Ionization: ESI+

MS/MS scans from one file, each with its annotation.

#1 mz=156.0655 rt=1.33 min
minor, up to 15%: 68.050 [C4H6N+ (loss of C3H4O3)], 70.029, 80.050 [C5H6N+ (loss of C2H4O3)], 100.076 [C5H10NO+ (loss of C2O2)]. major, over 15%: 56.050 [C3H6N+ (loss of C4H4O3)], 82.066 [C5H8N+ (loss of C2H2O3)], 84.045 [C4H6NO+ (loss of C3H4O2)], 110.061 [C6H8NO+ (loss of CH2O2)], 128.071 [C6H10NO2+ (loss of CO)], 156.065 [C7H10NO3+ precursor].
ID: Composition C7H10NO3+; not identified further.

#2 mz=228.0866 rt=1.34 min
minor, up to 15%: 55.055 [C4H7+ (loss of C6H7NO5)], 101.116, 138.055 [C7H8NO2+ (loss of C3H6O3)], 156.065, 209.164, 228.086 [C10H14NO5+ precursor]. major, over 15%: 100.112, 110.061 [C6H8NO+ (loss of C4H6O4)], 182.081 [C9H12NO3+ (loss of CH2O2)], 210.077 [C10H12NO4+ (loss of H2O)].
ID: Composition C10H14NO5+; not identified further.

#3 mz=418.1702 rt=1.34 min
minor, up to 15%: 73.029. major, over 15%: 106.065 [C7H8N+].
ID: Likely formula C18H27NO10 ([M+H]+, ion C18H28NO10+).

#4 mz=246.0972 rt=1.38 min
minor, up to 15%: 53.039 [C4H5+ (loss of C6H11NO6)], 81.034 [C5H5O+ (loss of C5H11NO5)], 99.044 [C5H7O2+ (loss of C5H9NO4)], 114.055 [C5H8NO2+ (loss of C5H8O4)]. major, over 15%: 56.050 [C3H6N+ (loss of C7H10O6)], 102.055 [C4H8NO2+ (loss of C6H8O4)], 109.029 [C6H5O2+ (loss of C4H11NO4)], 210.077 [C10H12NO4+ (loss of 2 H2O)], 228.086 [C10H14NO5+ (loss of H2O)], 246.095 [C10H16NO6+ precursor].
ID: Composition C10H16NO6+; not identified further.

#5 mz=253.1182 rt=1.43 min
minor, up to 15%: 118.065, 124.076 [C7H10NO+ (loss of C5H7NO3)], 130.050, 218.081 [C12H12NO3+ (loss of H2O + NH3)], 253.118 [C12H17N2O4+ precursor]. major, over 15%: 84.045 [C4H6NO+ (loss of C8H11NO3)], 106.065 [C7H8N+ (loss of C5H9NO4)], 171.092 [C11H11N2+ (loss of CH6O4)], 217.098 [C12H13N2O2+ (loss of 2 H2O)], 235.108 [C12H15N2O3+ (loss of H2O)].
ID: Likely formula C12H16N2O4 ([M+H]+, ion C12H17N2O4+). Likely class: Carboxylic acids and derivatives.
Candidates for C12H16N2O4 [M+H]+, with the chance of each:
NC(CCC(=O)Nc1ccccc1CO)C(=O)O (in silico), p=0.21
something else, p=0.79

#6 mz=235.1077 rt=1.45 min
minor, up to 15%: 97.028 [C5H5O2+ (loss of C7H10N2O)], 144.080, 172.074, 218.081 [C12H12NO3+ (loss of NH3)]. major, over 15%: 84.045 [C4H6NO+ (loss of C8H9NO2)], 106.065 [C7H8N+ (loss of C5H7NO3)], 118.087, 171.092 [C11H11N2+ (loss of CH2O2 + H2O)], 217.098 [C12H13N2O2+ (loss of H2O)], 235.108 [C12H15N2O3+ precursor].
ID: Composition C12H15N2O3+; not identified further. May be an in-source fragment of 5.

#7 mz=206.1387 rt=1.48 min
minor, up to 15%: 84.081, 95.049 [C6H7O+ (loss of C3H13NO3)], 116.070, 170.117. major, over 15%: 58.066 [C3H8N+ (loss of C6H12O4)], 74.024 [C2H4NO2+ (loss of C7H16O2)], 76.076 [C3H10NO+ (loss of C6H10O3)], 102.055 [C4H8NO2+ from *C(=O)NCCCO], 188.127 [C9H18NO3+ (loss of H2O)], 206.139 [C9H20NO4+ precursor].
ID: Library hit: Dexpanthenol; C9H19NO4; [M+H]+; C(CO)CNC(=O)C(O)C(C)(C)CO. A positional isomer or stereoisomer could give the same spectrum. Class: Lipids and lipid-like molecules > Fatty Acyls.

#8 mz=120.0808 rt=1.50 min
minor, up to 15%: 53.039, 91.054 [C7H7+ (loss of CH3N)], 93.070 [C7H9+ (loss of HCN)], 118.065. major, over 15%: 103.054 [C8H7+ (loss of NH3)], 120.081 [C8H10N+ precursor].
ID: Composition C8H10N+; not identified further.

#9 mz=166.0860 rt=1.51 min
minor, up to 15%: 103.054 [C8H7+ (loss of CH5NO2)], 107.049 [C7H7O+ (loss of C2H5NO)], 131.049 [C9H7O+ (loss of H2O + NH3)], 166.085 [C9H12NO2+ precursor]. major, over 15%: 120.081 [C8H10N+ (loss of CH2O2)].
ID: Level 2: Phenylalanine | C9H11NO2 | [M+H]+ | NC(Cc1ccccc1)C(=O)O Stereochemistry is not determined. Compound class: Carboxylic acids and derivatives.

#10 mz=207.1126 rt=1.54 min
minor, up to 15%: 76.076 [C3H10NO+ (loss of C8H5NO)], 103.054 [C8H7+ (loss of C3H8N2O2)], 131.049, 207.112 [C11H15N2O2+ precursor]. major, over 15%: 120.081 [C8H10N+ (loss of C3H5NO2)], 166.085.
ID: Likely formula C11H14N2O2 ([M+H]+, ion C11H15N2O2+). Likely class: Carboxylic acids and derivatives.
Candidates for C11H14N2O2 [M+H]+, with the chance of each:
CC(=N)NC(Cc1ccccc1)C(=O)O (in silico), p=0.20
something else, p=0.80

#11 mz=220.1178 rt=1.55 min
minor, up to 15%: 85.065 [C5H9O+ (loss of C4H9NO4)], 103.076 [C5H11O2+ from *C(O)C(C)(C)CO], 116.034 [C4H6NO3+ from *C(=O)NCCC(=O)O]. major, over 15%: 72.045 [C3H6NO+ (loss of C6H12O4)], 90.055 [C3H8NO2+ (loss of C6H10O3)], 98.024 [C4H4NO2+ (loss of C5H14O3)], 124.075 [C7H10NO+ (loss of C2H8O4)], 184.097 [C9H14NO3+ (loss of 2 H2O)], 202.107 [C9H16NO4+ (loss of H2O)], 220.117 [C9H18NO5+ precursor].
ID: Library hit: pantothenic acid; C9H17NO5; [M+H]+; CC(C)(CO)C(O)C(=O)NCCC(=O)O. Compound class: Organooxygen compounds.

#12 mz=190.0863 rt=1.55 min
minor, up to 15%: 97.028 [C5H5O2+ (loss of C6H7N)], 166.989, 167.976. major, over 15%: 79.055 [C6H7+ (loss of C5H5NO2)], 103.054 [C8H7+ (loss of C3H5NO2)], 107.049 [C7H7O+ (loss of C4H5NO)], 131.049 [C9H7O+ (loss of C2H5NO)], 144.081 [C10H10N+ (loss of CH2O2)], 149.060 [C9H9O2+ (loss of C2H3N)], 190.087 [C11H12NO2+ precursor].
ID: Composition C11H12NO2+; not identified further.

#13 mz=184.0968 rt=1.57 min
minor, up to 15%: 112.076 [C6H10NO+ (loss of C3H4O2)], 120.081 [C8H10N+ (loss of CH2O2 + H2O)], 136.075 [C8H10NO+ (loss of CH4O2)], 140.070 [C7H10NO2+ (loss of C2H4O)]. major, over 15%: 97.028 [C5H5O2+ (loss of C4H9NO)], 124.075 [C7H10NO+ (loss of C2H4O2)], 138.092 [C8H12NO+ (loss of CH2O2)], 141.019, 166.087 [C9H12NO2+ (loss of H2O)], 184.098 [C9H14NO3+ precursor].
ID: Composition C9H14NO3+; not identified further.

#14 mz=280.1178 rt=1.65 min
minor, up to 15%: 56.050 [C3H6N+], 68.050, 149.023, 150.027, 179.069, 280.115 [C14H18NO5+ precursor]. major, over 15%: 86.060 [C4H8NO+ (loss of C10H10O4)], 102.055 [C4H8NO2+ (loss of C10H10O3)], 114.055 [C5H8NO2+ (loss of C9H10O3)], 137.060 [C8H9O2+ (loss of C6H9NO3)].
ID: Likely formula C14H17NO5 ([M+H]+, ion C14H18NO5+).

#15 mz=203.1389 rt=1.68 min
minor, up to 15%: 60.045 [C2H6NO+ (loss of C7H13NO2)], 85.028 [C4H5O2+ (loss of C5H14N2O)], 102.055 [C4H8NO2+ (loss of C5H11NO)]. major, over 15%: 57.071 [C4H9+ (loss of C5H10N2O3)], 74.097 [C4H12N+ (loss of C5H7NO3)], 84.045 [C4H6NO+ (loss of C5H13NO2)], 130.050 [C5H8NO3+ (loss of C4H11N)], 157.134 [C8H17N2O+ (loss of CH2O2)], 186.111, 203.138 [C9H19N2O3+ precursor].
ID: Likely formula C9H18N2O3 ([M+H]+, ion C9H19N2O3+). Likely class: Carboxylic acids and derivatives.
Candidates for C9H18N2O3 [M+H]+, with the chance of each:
2-amino-5-(butylamino)-5-oxopentanoic acid, CCCCNC(=O)CCC(N)C(=O)O, p=0.05
2-amino-5-(2-methylpropylamino)-5-oxopentanoic acid, CC(C)CNC(=O)CCC(N)C(=O)O (in silico), p=0.05
something else, p=0.90

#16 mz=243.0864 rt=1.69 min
major, over 15%: 57.034 [C3H5O+ (loss of C8H10O5)], 65.039 [C5H5+ (loss of C6H10O6)], 93.033 [C6H5O+ (loss of C5H10O5)], 111.044 [C6H7O2+ (loss of C5H8O4)], 125.060 [C7H9O2+ (loss of C4H6O4)], 140.047 [C7H8O3+•], 155.069, 169.049 [C8H9O4+ (loss of C3H6O2)], 181.049, 243.084 [C11H15O6+ precursor].
ID: Composition C11H15O6+; not identified further.
Candidates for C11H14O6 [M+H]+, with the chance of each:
2,3-dihydroxy-1-(4-hydroxy-3,5-dimethoxyphenyl)propan-1-one, COc1cc(C(=O)C(O)CO)cc(OC)c1O, p=0.10
4-(2,3-dihydroxypropoxy)-3-methoxybenzoic acid, COc1cc(C(=O)O)ccc1OCC(O)CO, p=0.04
something else, p=0.86

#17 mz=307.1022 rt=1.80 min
minor, up to 15%: 187.059. major, over 15%: 69.034 [C4H5O+], 81.034 [C5H5O+], 85.028 [C4H5O2+], 97.028 [C5H5O2+], 99.044 [C5H7O2+], 103.039 [C4H7O3+], 109.029 [C6H5O2+ (loss of C6H14O7)], 127.038 [C6H7O3+ (loss of C6H12O6)], 145.050 [C6H9O4+ (loss of C6H10O5)].
ID: Composition C12H19O9+; not identified further.

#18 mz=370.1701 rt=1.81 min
minor, up to 15%: 81.034 [C5H5O+], 109.029 [C6H5O2+], 307.101. major, over 15%: 85.028 [C4H5O2+], 97.028 [C5H5O2+], 99.044 [C5H7O2+], 103.039 [C4H7O3+], 127.038 [C6H7O3+], 145.050 [C6H9O4+], 163.059.
ID: Likely formula C14H24O10 ([M+NH4]+, ion C14H28NO10+).
Candidates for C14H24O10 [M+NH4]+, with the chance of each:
CCOC1OC(COC(=O)CC(C)(O)CC(=O)O)C(O)C(O)C1O, p=0.23
CCOC1OC(CO)C(OC(=O)CC(C)(O)CC(=O)O)C(O)C1O, p=0.07
something else, p=0.70

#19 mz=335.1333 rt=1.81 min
minor, up to 15%: 53.039 [C4H5+], 145.050 [C6H9O4+ (loss of C8H14O5)], 187.059. major, over 15%: 69.034 [C4H5O+], 81.034 [C5H5O+], 85.029 [C4H5O2+], 99.044 [C5H7O2+], 103.039 [C4H7O3+], 109.029 [C6H5O2+], 127.038 [C6H7O3+].
ID: Likely formula C14H22O9 ([M+H]+, ion C14H23O9+).

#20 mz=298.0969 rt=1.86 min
minor, up to 15%: 61.011 [C2H5S+], 75.027 [C3H7S+], 298.096 [C11H16N5O3S+ precursor]. major, over 15%: 136.061 [C5H6N5+ protonated adenine].
ID: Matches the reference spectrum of 5'-methylthioadenosine. Formula C11H15N5O3S, ion [M+H]+, structure C1(CSC)OC(n2cnc3c(N)ncnc32)C(O)C1O. No standard was run, so an isomer is possible. Compound class: Nucleosides, nucleotides, and analogues > 5-deoxyribonucleosides.

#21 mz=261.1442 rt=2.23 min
minor, up to 15%: 56.050 [C3H6N+], 69.071, 130.050 [C5H8NO3+ (loss of C6H13NO2)], 170.117 [C9H16NO2+ (loss of C2H5NO3)], 198.112 [C10H16NO3+ (loss of CH5NO2)], 244.119 [C11H18NO5+ (loss of NH3)]. major, over 15%: 84.045 [C4H6NO+ (loss of C7H15NO4)], 86.097 [C5H12N+ (loss of C6H9NO5)], 132.102 [C6H14NO2+ (loss of C5H7NO3)], 261.145 [C11H21N2O5+ precursor].
ID: Putatively gamma-Glutamylleucine (C11H20N2O5, [M+H]+): C(=O)(CCC(N)C(=O)O)NC(CC(C)C)C(=O)O No standard was run, so an isomer is possible.

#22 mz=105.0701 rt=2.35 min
minor, up to 15%: 53.039 [C4H5+ (loss of C4H4)], 55.019, 77.039, 95.050. major, over 15%: 79.055 [C6H7+ (loss of C2H2)], 103.054, 105.070 [C8H9+ precursor].
ID: Composition C8H9+; not identified further.

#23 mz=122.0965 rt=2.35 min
minor, up to 15%: 79.055 [C6H7+ (loss of C2H5N)], 80.050, 103.054, 106.074. major, over 15%: 105.070 [C8H9+ (loss of NH3)].
ID: Composition C8H12N+; not identified further.

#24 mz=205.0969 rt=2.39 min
minor, up to 15%: 130.065 [C9H8N+ (loss of C2H5NO2)], 132.081 [C9H10N+ (loss of C2H3NO2)], 142.065 [C10H8N+ (loss of CH5NO2)], 143.074, 159.091, 170.060 [C11H8NO+ (loss of H2O + NH3)]. major, over 15%: 118.065 [C8H8N+ (loss of C3H5NO2)], 144.080 [C10H10N+ (loss of CH3NO2)], 146.061 [C9H8NO+ (loss of C2H5NO)], 188.069.
ID: [M+H]+ of Tryptophan (C11H12N2O2); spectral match. C(N)(Cc1c[nH]c2ccccc12)C(=O)O The isomer O=C(O)CNCc1c[nH]c2ccccc12 fits about as well. Belongs to Indoles and derivatives.

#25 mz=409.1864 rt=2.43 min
minor, up to 15%: 118.065 [C8H8N+], 132.081 [C9H10N+], 144.081 [C10H10N+], 159.091 [C10H11N2+], 170.061 [C11H8NO+]. major, over 15%: 146.059, 188.070 [C9H8N4O+•], 205.096.
ID: Composition C22H25N4O4+; not identified further. Likely class: Indoles and derivatives.

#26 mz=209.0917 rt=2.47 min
minor, up to 15%: 132.045 [C8H6NO+ (loss of C2H7NO2)]. major, over 15%: 74.024 [C2H4NO2+ (loss of C8H9NO)], 94.066 [C6H8N+ from *c1ccccc1N], 118.065 [C8H8N+ (loss of C2H5NO3)], 120.045 [C7H6NO+ from *C(=O)c1ccccc1N], 136.075 [C8H10NO+ from *CC(=O)c1ccccc1N], 146.059, 150.055 [C8H8NO2+ (loss of C2H5NO)], 174.054 [C10H8NO2+ (loss of H2O + NH3)], 192.066 [C10H10NO3+ (loss of NH3)].
ID: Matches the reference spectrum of Kynurenine. Formula C10H12N2O3, ion [M+H]+, structure Nc1ccccc1C(=O)CC(N)C(=O)O. Isomers are not excluded.

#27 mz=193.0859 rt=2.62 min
minor, up to 15%: 55.018 [C3H3O+ (loss of C8H10O2)], 79.055 [C6H7+ (loss of C5H6O3)], 91.055 [C7H7+ (loss of C4H6O3)], 103.054 [C8H7+ (loss of C3H6O3)], 115.054 [C9H7+ (loss of C2H6O3)], 118.042, 135.044 [C8H7O2+ (loss of C3H6O)]. major, over 15%: 105.071 [C8H9+ (loss of C3H4O3)], 133.065 [C9H9O+ (loss of C2H4O2)], 161.060 [C10H9O2+ (loss of CH4O)].
ID: Composition C11H13O3+; not identified further. Likely class: Phenols.

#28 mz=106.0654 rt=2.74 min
minor, up to 15%: 53.040 [C4H5+ (loss of C3H3N)], 60.045, 79.055 [C6H7+ (loss of HCN)], 95.050, 96.045. major, over 15%: 106.065 [C7H8N+ precursor].
ID: Composition C7H8N+; not identified further.

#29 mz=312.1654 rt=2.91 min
minor, up to 15%: 61.029 [C2H5O2+], 69.034 [C4H5O+], 109.029 [C6H5O2+], 133.085. major, over 15%: 85.029 [C4H5O2+], 87.081 [C5H11O+], 97.029 [C5H5O2+], 127.040 [C6H7O3+ (loss of C6H19NO5)], 145.050 [C6H9O4+ (loss of C6H17NO4)], 163.059.
ID: Likely formula C12H22O8 ([M+NH4]+, ion C12H26NO8+).

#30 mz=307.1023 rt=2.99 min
major, over 15%: 69.034 [C4H5O+], 81.034 [C5H5O+], 85.028 [C4H5O2+], 97.028 [C5H5O2+], 99.044 [C5H7O2+], 103.039 [C4H7O3+], 109.029 [C6H5O2+ (loss of C6H14O7)], 127.038 [C6H7O3+ (loss of C6H12O6)], 145.050 [C6H9O4+ (loss of C6H10O5)], 187.059.
ID: Composition C12H19O9+; not identified further.
